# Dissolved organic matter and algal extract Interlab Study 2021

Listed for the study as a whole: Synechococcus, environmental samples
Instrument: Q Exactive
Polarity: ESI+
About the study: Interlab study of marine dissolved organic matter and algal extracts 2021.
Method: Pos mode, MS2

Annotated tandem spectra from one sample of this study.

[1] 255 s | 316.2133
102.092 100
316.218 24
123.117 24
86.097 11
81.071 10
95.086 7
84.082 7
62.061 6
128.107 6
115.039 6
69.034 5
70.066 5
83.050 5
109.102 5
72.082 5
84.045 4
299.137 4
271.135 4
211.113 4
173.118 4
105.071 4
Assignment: Assigned ions: 123.117 C9H15+, 102.092 C5H12NO+, 86.097 C5H12N+, 81.071 C6H9+. Likely formula C16H29NO5 ([M+H]+, ion C16H30NO5+).
Chance of each structure for C16H29NO5 [M+H]+: COC(=O)CCC(=O)OCCN1C(C)(C)CC(O)CC1(C)C (0.10) | CC1(C)CC(OC(=O)CCCC(=O)O)CC(C)(C)N1CCO (in silico) (0.04) | COC(=O)CCC(=O)OC1CC(C)(C)N(CCO)C(C)(C)C1 (in silico) (0.04) | other (0.82)

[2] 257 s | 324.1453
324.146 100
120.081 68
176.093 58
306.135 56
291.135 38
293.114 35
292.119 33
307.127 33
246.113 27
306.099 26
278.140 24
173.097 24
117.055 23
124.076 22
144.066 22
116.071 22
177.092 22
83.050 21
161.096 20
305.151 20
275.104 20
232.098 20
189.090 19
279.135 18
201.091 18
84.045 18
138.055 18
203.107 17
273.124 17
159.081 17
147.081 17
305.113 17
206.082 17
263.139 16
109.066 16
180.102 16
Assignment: Main product ions: 306.135 C16H20NO5+, 292.119 C15H18NO5+, 176.093 C7H14NO4+, 120.081 C8H10N+. Likely formula C16H21NO6 ([M+H]+, ion C16H22NO6+).

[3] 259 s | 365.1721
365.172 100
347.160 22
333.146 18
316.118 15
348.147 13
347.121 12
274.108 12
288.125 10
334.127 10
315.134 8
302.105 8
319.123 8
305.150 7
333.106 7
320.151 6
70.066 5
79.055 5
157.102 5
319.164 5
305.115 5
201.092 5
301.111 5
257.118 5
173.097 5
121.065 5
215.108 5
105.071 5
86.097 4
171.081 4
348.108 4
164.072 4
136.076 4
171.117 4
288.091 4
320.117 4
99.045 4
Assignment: Fragment formulas: 348.147 C18H22NO6+, 347.160 C18H23N2O5+, 333.146 C17H21N2O5+, 316.118 C17H18NO5+. Ion formula C18H25N2O6+; adduct and structure open.

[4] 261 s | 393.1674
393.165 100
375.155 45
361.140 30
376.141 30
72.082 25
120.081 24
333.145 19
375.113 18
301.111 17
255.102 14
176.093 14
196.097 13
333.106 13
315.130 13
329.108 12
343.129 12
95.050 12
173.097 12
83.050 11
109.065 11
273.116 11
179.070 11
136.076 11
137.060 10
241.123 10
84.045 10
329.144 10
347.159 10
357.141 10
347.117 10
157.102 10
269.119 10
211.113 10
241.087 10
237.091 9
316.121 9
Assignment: Fragment formulas: 376.141 C19H22NO7+, 375.155 C19H23N2O6+, 361.140 C18H21N2O6+, 72.082 C4H10N+. Ion formula probably C19H25N2O7+.

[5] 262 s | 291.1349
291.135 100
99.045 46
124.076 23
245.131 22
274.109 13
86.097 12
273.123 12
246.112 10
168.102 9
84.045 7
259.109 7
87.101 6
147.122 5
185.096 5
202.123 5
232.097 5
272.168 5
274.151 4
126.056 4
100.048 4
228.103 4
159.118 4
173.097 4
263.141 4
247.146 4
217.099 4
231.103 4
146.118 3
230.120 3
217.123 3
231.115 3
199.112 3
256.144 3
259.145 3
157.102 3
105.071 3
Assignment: Main product ions: 274.109 C15H16NO4+, 245.131 C14H17N2O2+, 124.076 C7H10NO+, 99.045 C5H7O2+. Ion formula C15H19N2O4+; adduct and structure open.

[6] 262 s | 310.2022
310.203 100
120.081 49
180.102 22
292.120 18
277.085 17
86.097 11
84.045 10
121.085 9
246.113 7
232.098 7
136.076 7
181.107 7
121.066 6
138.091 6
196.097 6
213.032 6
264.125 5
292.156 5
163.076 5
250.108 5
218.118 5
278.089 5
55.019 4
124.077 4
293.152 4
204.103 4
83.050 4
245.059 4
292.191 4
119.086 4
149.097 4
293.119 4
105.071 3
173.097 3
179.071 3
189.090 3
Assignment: Fragment formulas: 180.102 C10H14NO2+, 120.081 C8H10N+. Ion formula C17H28NO4+; adduct and structure open.

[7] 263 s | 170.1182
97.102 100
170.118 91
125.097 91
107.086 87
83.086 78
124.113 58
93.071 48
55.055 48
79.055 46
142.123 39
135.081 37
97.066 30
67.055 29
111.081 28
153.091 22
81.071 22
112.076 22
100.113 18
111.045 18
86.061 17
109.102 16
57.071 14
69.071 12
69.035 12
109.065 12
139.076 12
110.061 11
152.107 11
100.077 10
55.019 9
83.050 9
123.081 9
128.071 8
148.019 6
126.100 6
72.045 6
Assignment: Main product ions: 125.097 C8H13O+, 124.113 C8H14N+, 107.086 C8H11+, 97.102 C7H13+, 93.071 C7H9+, 83.086 C6H11+. Ion formula C9H16NO2+; adduct and structure open.

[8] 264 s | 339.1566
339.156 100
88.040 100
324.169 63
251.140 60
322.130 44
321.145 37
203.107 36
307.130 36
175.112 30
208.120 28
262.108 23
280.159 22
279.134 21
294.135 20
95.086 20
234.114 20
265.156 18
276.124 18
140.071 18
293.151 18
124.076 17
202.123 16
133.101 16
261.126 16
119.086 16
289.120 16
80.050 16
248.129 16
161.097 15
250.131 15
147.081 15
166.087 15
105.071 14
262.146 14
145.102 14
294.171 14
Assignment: Ion formula C16H23N2O6+; adduct and structure open.

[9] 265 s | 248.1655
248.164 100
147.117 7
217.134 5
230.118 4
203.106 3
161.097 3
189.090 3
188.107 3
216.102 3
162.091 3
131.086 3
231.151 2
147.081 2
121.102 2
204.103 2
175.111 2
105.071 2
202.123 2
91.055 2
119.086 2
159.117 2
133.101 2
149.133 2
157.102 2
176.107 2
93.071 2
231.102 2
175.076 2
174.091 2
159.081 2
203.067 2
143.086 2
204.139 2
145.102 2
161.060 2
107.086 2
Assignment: Peaks explained: 188.107 C12H14NO+, 162.091 C10H12NO+, 161.097 C11H13O+, 147.117 C11H15+, 147.081 C10H11O+, 131.086 C10H11+. Ion formula C15H22NO2+; adduct and structure open.

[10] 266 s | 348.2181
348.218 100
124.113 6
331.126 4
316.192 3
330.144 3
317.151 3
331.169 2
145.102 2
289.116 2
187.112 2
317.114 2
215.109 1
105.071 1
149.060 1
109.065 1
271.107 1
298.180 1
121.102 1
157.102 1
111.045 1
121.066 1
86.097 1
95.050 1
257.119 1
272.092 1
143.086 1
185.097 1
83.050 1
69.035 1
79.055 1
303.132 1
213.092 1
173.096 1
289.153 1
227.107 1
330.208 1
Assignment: Main product ions: 316.192 C19H26NO3+, 187.112 C13H15O+, 145.102 C11H13+, 124.113 C8H14N+. Ion formula C20H30NO4+; adduct and structure open.

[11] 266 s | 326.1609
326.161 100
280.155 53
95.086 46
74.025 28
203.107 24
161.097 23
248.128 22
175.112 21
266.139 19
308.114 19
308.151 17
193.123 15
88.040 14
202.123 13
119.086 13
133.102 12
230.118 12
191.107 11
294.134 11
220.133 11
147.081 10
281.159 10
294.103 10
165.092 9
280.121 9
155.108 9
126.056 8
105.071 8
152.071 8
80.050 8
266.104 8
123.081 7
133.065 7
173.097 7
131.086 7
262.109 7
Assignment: Peaks explained: 280.155 C15H22NO4+, 95.086 C7H11+. Level 3: related to the [M+H]+ ion of 3-Pyrrolidineacetic acid, 2-carboxy-4-[(1Z,3E,5R)-5-carboxy-1-methyl-1,3-hexadien-1-yl]-, (2S,3S,4S)-, CC(=CC=CC(C)C(=O)O)C1CNC(C(=O)O)C1CC(=O)O, with +CH2 (+14.0157 Da). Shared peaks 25, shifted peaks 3. That gives C16H23NO6 ([M+H]+). The formula is firmer than the structure.

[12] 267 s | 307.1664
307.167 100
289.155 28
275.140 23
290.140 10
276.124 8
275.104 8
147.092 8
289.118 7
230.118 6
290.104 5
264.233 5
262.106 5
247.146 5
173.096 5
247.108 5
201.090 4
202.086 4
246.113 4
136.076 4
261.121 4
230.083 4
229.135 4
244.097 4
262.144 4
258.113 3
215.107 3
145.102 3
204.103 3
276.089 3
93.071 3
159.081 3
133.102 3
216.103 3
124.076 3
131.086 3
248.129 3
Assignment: Assigned ions: 290.140 C16H20NO4+, 289.155 C16H21N2O3+, 276.124 C15H18NO4+, 275.140 C15H19N2O3+. Ion formula C16H23N2O4+; adduct and structure open.

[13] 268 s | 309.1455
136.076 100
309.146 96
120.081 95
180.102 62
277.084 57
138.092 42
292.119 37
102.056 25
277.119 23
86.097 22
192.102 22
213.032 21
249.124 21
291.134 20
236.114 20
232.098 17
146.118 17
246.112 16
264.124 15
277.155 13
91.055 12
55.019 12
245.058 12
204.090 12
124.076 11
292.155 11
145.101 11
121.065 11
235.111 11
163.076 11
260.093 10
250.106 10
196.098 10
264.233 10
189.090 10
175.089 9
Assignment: Fragments: 180.102 C10H14NO2+, 136.076 C8H10NO+, 120.081 C8H10N+. Likely formula C15H20N2O5 ([M+H]+, ion C15H21N2O5+).
Chance of each structure for C15H20N2O5 [M+H]+: COC(=O)C(Cc1ccccc1)NC(=O)C(N)CCC(=O)O (0.06) | COC(=O)CC(N)C(=O)NC(Cc1ccccc1)C(=O)OC (0.05) | COC(=O)C(Cc1ccccc1)NC(=O)CCC(N)C(=O)O (in silico) (0.03) | other (0.86)

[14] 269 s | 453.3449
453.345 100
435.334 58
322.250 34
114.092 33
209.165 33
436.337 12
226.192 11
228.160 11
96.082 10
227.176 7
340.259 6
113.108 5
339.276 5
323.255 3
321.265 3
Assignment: Assigned ions: 435.334 C24H43N4O3+, 322.250 C18H32N3O2+. Ion formula C24H45N4O4+; adduct and structure open. Class: Lactams.

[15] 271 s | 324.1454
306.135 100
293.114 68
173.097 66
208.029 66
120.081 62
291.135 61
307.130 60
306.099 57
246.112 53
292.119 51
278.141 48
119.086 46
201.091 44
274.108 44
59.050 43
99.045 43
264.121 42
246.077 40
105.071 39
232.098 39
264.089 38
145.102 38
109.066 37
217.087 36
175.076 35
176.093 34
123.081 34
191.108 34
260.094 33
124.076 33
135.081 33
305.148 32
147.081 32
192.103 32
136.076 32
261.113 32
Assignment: Main product ions: 306.135 C16H20NO5+, 292.119 C15H18NO5+, 278.141 C15H20NO4+, 246.112 C14H16NO3+, 173.097 C12H13O+, 120.081 C8H10N+. Ion formula C16H22NO6+; adduct and structure open.

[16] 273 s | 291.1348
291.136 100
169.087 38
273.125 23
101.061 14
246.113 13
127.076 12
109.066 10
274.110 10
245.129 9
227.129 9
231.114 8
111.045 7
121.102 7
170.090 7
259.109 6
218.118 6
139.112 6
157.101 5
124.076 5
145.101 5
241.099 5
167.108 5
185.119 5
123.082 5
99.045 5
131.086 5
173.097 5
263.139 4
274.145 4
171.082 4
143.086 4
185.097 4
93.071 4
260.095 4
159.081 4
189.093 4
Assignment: Main product ions: 273.125 C15H17N2O3+, 246.113 C14H16NO3+, 169.087 C9H13O3+, 127.076 C7H11O2+, 109.066 C7H9O+, 101.061 C5H9O2+. Ion formula C15H19N2O4+; adduct and structure open.

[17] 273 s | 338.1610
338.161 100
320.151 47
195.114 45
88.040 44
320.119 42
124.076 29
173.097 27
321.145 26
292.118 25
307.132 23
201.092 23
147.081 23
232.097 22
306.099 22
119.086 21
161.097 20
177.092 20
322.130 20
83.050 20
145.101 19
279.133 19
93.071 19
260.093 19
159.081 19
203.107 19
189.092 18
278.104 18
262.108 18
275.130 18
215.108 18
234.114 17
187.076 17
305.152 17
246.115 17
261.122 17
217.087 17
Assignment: Peaks explained: 320.151 C17H22NO5+, 292.118 C15H18NO5+, 201.092 C13H13O2+, 173.097 C12H13O+, 124.076 C7H10NO+, 88.040 C3H6NO2+. Ion formula C17H24NO6+; adduct and structure open.

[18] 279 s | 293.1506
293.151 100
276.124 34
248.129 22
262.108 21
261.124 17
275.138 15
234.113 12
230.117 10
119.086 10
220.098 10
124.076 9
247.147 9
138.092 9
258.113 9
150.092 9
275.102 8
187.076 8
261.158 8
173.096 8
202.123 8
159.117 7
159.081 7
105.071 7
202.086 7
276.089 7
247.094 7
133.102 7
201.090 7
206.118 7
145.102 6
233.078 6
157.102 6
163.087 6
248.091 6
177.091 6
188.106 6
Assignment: Peaks explained: 276.124 C15H18NO4+, 262.108 C14H16NO4+, 261.124 C14H17N2O3+, 248.129 C14H18NO3+, 234.113 C13H16NO3+, 230.117 C14H16NO2+. Likely formula C15H20N2O4 ([M+H]+, ion C15H21N2O4+).
Chance of each structure for C15H20N2O4 [M+H]+: Epiderstatin, CC1CC(C)C(O)=NC1=CC(=O)CC1CC(=O)N=C(O)C1 (0.09) | Bripiodionen, CC(C)C1OC(=C2C(=O)C(CC(N)=O)N=C2O)C=CC1C (0.07) | other (0.84)
